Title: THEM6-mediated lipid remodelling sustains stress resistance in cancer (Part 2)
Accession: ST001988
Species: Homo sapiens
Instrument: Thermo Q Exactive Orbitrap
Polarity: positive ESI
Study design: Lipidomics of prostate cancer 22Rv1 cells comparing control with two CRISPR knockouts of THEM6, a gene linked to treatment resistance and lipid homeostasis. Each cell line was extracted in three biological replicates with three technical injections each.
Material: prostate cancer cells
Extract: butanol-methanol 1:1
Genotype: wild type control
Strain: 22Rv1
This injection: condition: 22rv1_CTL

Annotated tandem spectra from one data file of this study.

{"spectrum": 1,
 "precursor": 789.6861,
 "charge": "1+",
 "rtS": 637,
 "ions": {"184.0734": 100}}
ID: sphingomyelin; SM 40:0;O2; C45H93N2O6P; [M+H]+. Only the total of carbons and double bonds is known.

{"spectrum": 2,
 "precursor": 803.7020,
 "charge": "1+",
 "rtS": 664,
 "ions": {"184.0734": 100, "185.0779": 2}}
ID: Fragments are those of a sphingomyelin. Mass fits SM 41:0;O2, C46H95N2O6P, as [M+H]+. Sum composition; the individual chains are not resolved.

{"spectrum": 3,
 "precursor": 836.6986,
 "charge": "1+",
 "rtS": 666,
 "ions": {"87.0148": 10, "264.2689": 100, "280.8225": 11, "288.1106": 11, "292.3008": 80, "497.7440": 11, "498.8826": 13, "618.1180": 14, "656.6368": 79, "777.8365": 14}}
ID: [M+H]+ of HexCer 44:3;O2, C50H93NO8 (rule-based lipid annotation). Only the total of carbons and double bonds is known.

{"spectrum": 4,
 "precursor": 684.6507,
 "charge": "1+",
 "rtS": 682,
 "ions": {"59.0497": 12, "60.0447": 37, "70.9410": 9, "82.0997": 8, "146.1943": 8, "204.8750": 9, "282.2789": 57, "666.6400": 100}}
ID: Ion C42H86NO5+, likely [M+H]+ of C42H85NO5; structure open. Class: Sphingolipids.

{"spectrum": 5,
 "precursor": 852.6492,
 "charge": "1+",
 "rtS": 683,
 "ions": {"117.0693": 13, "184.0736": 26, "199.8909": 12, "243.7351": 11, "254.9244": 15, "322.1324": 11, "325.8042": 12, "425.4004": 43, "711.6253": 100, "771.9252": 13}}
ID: The ion is best explained as C49H91NO8P+.
